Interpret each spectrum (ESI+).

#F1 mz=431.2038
105.071 3; 111.041 4; 119.087 15; 120.089 4; 129.057 4; 133.066 100 C9H9O+; 135.081 6 C9H11O+; 151.076 8 C9H11O2+; 261.119 3; 264.118 2; 279.122 23 C15H19O5+; 280.130 3; 281.142 6; 297.133 88 C15H21O6+; 396.190 7; 397.197 4; 413.184 3; 414.201 21; 415.212 30
Annotation: Likely formula C24H30O7 ([M+H]+, ion C24H31O7+). Observed at 39 s.

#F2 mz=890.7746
261.222 3 C18H29O+; 339.288 1; 573.487 15 C37H65O4+; 575.503 10 C37H67O4+; 576.506 2; 577.519 13 C37H69O4+; 590.483 1; 591.499 15 C37H67O5+; 593.508 3; 599.504 10; 601.519 12 C39H69O4+; 603.532 12; 616.494 1; 617.510 8; 619.528 1; 705.652 1; 837.731 5 C55H97O5+ loss of 2 H2O + NH3; 855.745 61 C55H99O6+ loss of H2O + NH3; 872.705 6; 873.748 8; 890.776 100 C55H104NO7+ precursor
Annotation: Ion formula probably C55H104NO7+. Observed at 559 s.

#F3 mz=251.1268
79.056 3; 83.050 2; 105.069 10 C8H9+; 133.065 100 C9H9O+; 149.023 18 C8H5O3+; 177.054 5; 251.128 24 C14H19O4+ precursor
Annotation: Likely formula C14H18O4 ([M+H]+, ion C14H19O4+). Class: Benzene and substituted derivatives. Observed at 53 s.

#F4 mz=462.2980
135.116 1; 155.009 1; 173.019 1; 247.242 1 C18H31+; 290.284 16 C20H36N+; 308.295 18 C20H38NO+; 388.261 4 C20H39NO4P+ loss of C3H6O2; 389.125 1; 444.287 18 C23H43NO5P+ loss of H2O; 445.192 4; 462.298 100 C23H45NO6P+ precursor
Annotation: Formula C23H44NO6P ([M+H]+), rings plus double bonds: 3. No structure assigned. Observed at 99 s.

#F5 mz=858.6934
125.000 1 C2H6O4P+; 184.073 12 C5H15NO4P+; 594.449 1 C31H65NO7P+; 717.664 1; 855.959 2; 858.693 100 C49H97NO8P+ precursor
Annotation: Level 3: PC 41:1 | C49H96NO8P | [M+H]+. Observed at 536 s.

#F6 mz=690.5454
97.100 1; 243.226 1; 282.282 1; 294.314 3; 299.258 26 C18H35O3+; 313.276 19 C22H35N+•; 364.254 1; 378.275 7 C23H38O4+•; 379.239 1; 392.295 17 C20H43NO4P+; 422.265 3; 549.521 19; 575.490 6; 575.517 9 C34H72O4P+; 672.505 1; 672.633 2; 690.540 100 C38H77NO7P+ precursor
Annotation: Likely formula C38H76NO7P ([M+H]+, ion C38H77NO7P+). Class: Glycerophospholipids. Observed at 448 s.

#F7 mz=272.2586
83.086 1; 87.046 12; 93.074 2; 212.238 43 C14H30N+ loss of C2H4O2; 219.204 2; 230.252 4; 237.116 2; 237.222 4 C16H29O+ loss of H2O + NH3; 254.248 4 C16H32NO+ loss of H2O; 255.195 2; 255.231 11 C16H31O2+ loss of NH3; 255.272 1; 272.258 100 C16H34NO2+ precursor
Annotation: Likely formula C16H33NO2 ([M+H]+, ion C16H34NO2+). Observed at 76 s.
Candidates for C16H33NO2 [M+H]+, with the chance of each: CCCCCCCCCCCCNCCOC(C)=O (in silico): 13%; something else: 87%

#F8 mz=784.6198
184.073 1 C5H15NO4P+; 264.269 4 C18H34N+; 292.301 1; 321.313 1; 339.289 4 C21H39O3+; 367.320 1 C23H43O3+; 390.277 12 C20H41NO4P+; 392.292 2 C20H43NO4P+; 393.336 3 C25H45O3+; 395.352 25 C25H47O3+; 418.306 1; 421.369 1 C27H49O3+; 446.336 2; 518.358 2 C27H53NO6P+; 586.591 2 C40H76NO+; 604.600 7; 622.612 1 C40H80NO3+; 643.601 10 C43H79O3+; 728.553 2; 766.651 18; 784.622 100 C45H87NO7P+ precursor
Annotation: [M+H]+ of PE O-40:3, C45H86NO7P. Observed at 496 s.

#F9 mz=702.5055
155.006 1; 184.072 17 C9H12O4+•; 219.173 3; 284.306 1; 339.280 1; 339.310 1; 419.250 3; 419.270 1; 445.108 1; 522.510 1; 522.531 3; 540.529 3; 540.547 1; 540.577 1; 643.298 1; 644.311 3; 700.309 2; 702.507 100 C38H73NO8P+ precursor
Annotation: Level 3: PC 30:2 | C38H72NO8P | [M+H]+. Observed at 308 s.

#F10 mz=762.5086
184.073 3; 335.259 4 C21H35O3+; 361.273 1; 577.519 12 C37H69O4+; 621.489 71 C41H65O4+; 704.523 7; 762.511 100 C43H73NO8P+ precursor
Annotation: Lipid: PE 38:7 (C43H72NO8P, [M+H]+). Observed at 343 s.

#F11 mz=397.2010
85.030 1; 119.086 47 C9H11+; 133.066 7 C9H9O+; 135.080 3 C9H11O+; 171.118 1; 199.113 2 C14H15O+; 207.102 1; 263.129 5 C15H19O4+; 397.199 100 C24H29O5+ precursor
Annotation: Ion formula C24H29O5+; adduct and structure open. Observed at 49 s.
Candidates for C24H30O6 [M+H-H2O]+, with the chance of each: Dimethyldibenzylidene sorbitol, Cc1ccc(C2OC3COC(c4ccc(C)c(C)c4)OC3C(C(O)CO)O2)cc1C: 21%; Cc1ccc(C)c(C2OC3COC(c4cc(C)ccc4C)OC3C(C(O)CO)O2)c1: 7%; something else: 72%

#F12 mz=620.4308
109.102 1 C8H13+; 155.009 1; 155.107 3 C9H15O2+; 184.072 7; 185.074 2; 229.144 16 C12H21O4+; 289.292 1; 294.316 1 C20H40N+; 307.296 2; 309.104 1; 334.141 3 C14H25NO6P+; 352.147 1; 392.293 12 C20H43NO4P+; 466.330 1 C23H49NO6P+; 479.408 6 C30H55O4+; 525.203 1; 537.236 1; 555.283 1; 575.354 2; 585.319 2; 602.412 7; 602.479 1; 620.430 100 C32H63NO8P+ precursor
Annotation: Ion formula probably C32H63NO8P+. Class: Glycerophospholipids. Observed at 219 s.

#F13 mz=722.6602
337.274 2; 339.288 28 C21H39O3+; 423.383 35 C27H51O3+; 425.401 4; 607.552 3; 687.628 100 C45H83O4+ loss of H2O + NH3; 705.641 8 C45H85O5+ loss of NH3; 722.664 66 C45H88NO5+ precursor
Annotation: Likely formula C45H84O5 ([M+NH4]+, ion C45H88NO5+). Class: Glycerolipids. Observed at 561 s.

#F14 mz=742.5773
184.073 1 C5H15NO4P+; 292.299 1; 305.286 1; 325.270 1; 337.276 2; 339.289 18 C21H39O3+; 341.309 1; 351.289 1; 353.303 12; 355.326 1; 365.305 3 C23H41O3+; 367.314 1; 378.276 1 C19H41NO4P+; 390.276 6 C20H41NO4P+; 404.293 10 C21H43NO4P+; 406.312 1 C28H40NO+; 460.287 1; 462.299 1 C23H45NO6P+; 476.309 1; 587.543 1 C39H71O3+; 601.552 17; 627.536 6 C41H71O4+; 724.560 2; 725.523 1; 740.198 1; 742.575 100 C42H81NO7P+ precursor
Annotation: Ion formula C42H81NO7P+; adduct and structure open. Class: Glycerophospholipids. Observed at 458 s.

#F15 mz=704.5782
184.074 2; 243.208 1; 261.220 2 C18H29O+; 263.237 1 C18H31O+; 265.257 1; 313.279 1; 339.293 1; 340.284 1; 340.292 1; 392.302 1 C20H42NO6+; 405.300 9 C25H41O4+; 407.315 16 C25H43O4+; 409.332 9 C25H45O4+; 419.258 2; 433.339 1; 525.468 1 C36H61O2+; 543.465 1; 562.523 1; 563.545 1; 589.554 1 C39H73O3+; 599.503 21 C39H67O4+; 606.555 1; 669.527 1; 687.544 8; 702.322 1; 704.582 100 C43H78NO6+ precursor
Annotation: Ion formula C43H78NO6+; adduct and structure open. Observed at 498 s.

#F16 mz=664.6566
252.268 3; 264.270 30 C18H34N+; 282.279 5 C18H36NO+; 496.265 4; 549.486 3; 551.334 2; 552.326 5; 608.397 7; 628.623 3; 628.648 6; 629.547 4; 646.648 100 C43H84NO2+ loss of H2O; 664.660 38 C43H86NO3+ precursor
Annotation: Head-group and chain ions give ceramide: Cer 18:1;O2/25:0, C43H85NO3, [M+H]+. Observed at 518 s.

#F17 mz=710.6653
264.269 8 C18H34N+; 339.287 33; 411.380 43; 425.397 4; 530.528 3; 675.630 100 C44H83O4+ loss of H2O + NH3; 693.628 5; 710.664 51 C44H88NO5+ precursor
Annotation: Likely formula C44H84O5 ([M+NH4]+, ion C44H88NO5+). Class: Glycerolipids. Observed at 571 s.

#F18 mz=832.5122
361.270 2; 413.272 7; 414.267 6; 441.297 5 C21H46O7P+; 442.305 5; 647.501 86; 814.544 2; 832.513 100 C46H75NO10P+ precursor
Annotation: [M+H]+ of PS 40:8, C46H74NO10P (rule-based lipid annotation). Only the total of carbons and double bonds is known. Observed at 298 s.

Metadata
Organism or sample type: Mus musculus
Sample: time: 24 weeks of age; material: sciatic nerve; treatment: high-fat diet; strain: C57BL/6
Title: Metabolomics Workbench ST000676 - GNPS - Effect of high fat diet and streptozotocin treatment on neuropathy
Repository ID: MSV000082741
